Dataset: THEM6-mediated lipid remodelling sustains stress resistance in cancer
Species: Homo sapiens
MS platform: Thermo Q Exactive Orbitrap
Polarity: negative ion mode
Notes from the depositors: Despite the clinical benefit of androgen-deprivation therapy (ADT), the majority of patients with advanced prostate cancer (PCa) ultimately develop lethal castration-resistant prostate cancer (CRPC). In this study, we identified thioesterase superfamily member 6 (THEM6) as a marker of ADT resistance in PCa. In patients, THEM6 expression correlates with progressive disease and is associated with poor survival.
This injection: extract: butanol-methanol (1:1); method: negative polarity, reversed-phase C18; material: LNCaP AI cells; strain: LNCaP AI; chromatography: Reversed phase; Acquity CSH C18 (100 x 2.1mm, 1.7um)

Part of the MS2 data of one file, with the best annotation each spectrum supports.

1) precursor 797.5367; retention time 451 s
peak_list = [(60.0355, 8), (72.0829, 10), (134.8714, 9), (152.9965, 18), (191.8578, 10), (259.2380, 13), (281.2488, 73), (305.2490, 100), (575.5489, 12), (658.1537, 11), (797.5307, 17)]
PG 18:1_20:3, C44H79O10P, [M-H]-; phosphatidylglycerol (or its isomer BMP) by its class-specific fragments.
Annotated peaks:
- 152.9965 C3H6O5P-
- 281.2488 C18H33O2-
- 305.2490 C20H33O2-
- 797.5307 C44H78O10P- (precursor)

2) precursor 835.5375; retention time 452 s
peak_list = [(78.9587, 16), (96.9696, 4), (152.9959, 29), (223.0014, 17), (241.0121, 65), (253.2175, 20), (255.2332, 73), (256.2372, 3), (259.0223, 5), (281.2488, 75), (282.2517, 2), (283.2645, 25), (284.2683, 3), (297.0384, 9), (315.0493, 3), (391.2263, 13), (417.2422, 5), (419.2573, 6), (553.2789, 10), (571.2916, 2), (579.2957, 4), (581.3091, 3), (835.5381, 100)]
[M-H]- of PI 16:0_18:1, C43H81O13P (rule-based lipid annotation).
Annotated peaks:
- 78.9587 O3P-
- 96.9696 H2O4P-
- 152.9959 C3H6O5P-
- 223.0014 C6H8O7P-
- 241.0121 C6H10O8P-
- 253.2175 C16H29O2-
- 255.2332 C16H31O2-
- 259.0223 C6H12O9P-
- 281.2488 C18H33O2-
- 283.2645 C18H35O2-
- 297.0384 C9H14O9P-
- 315.0493 C9H16O10P-
- 391.2263 C19H36O6P-
- 419.2573 C21H40O6P-
- 553.2789 C25H46O11P-
- 579.2957 C27H48O11P-
- 835.5381 C43H80O13P- (precursor)

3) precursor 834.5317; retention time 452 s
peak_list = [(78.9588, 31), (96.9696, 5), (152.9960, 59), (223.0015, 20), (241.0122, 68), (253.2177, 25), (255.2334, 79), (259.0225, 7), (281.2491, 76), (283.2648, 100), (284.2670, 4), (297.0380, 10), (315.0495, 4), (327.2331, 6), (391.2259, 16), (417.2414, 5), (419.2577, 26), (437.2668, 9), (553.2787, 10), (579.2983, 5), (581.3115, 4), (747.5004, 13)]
phosphatidylserine; PS 18:0_22:6; C46H78NO10P; [M-H]-.
Annotated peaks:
- 78.9588 O3P-
- 96.9696 H2O4P-
- 152.9960 C3H6O5P-
- 223.0015 C6H8O7P-
- 241.0122 C6H10O8P-
- 253.2177 C16H29O2-
- 255.2334 C16H31O2-
- 259.0225 C6H12O9P-
- 281.2491 C18H33O2-
- 283.2648 C18H35O2-
- 297.0380 C9H14O9P-
- 327.2331 C22H31O2-
- 391.2259 C19H36O6P-
- 417.2414 C21H38O6P-
- 437.2668 C21H42O7P-
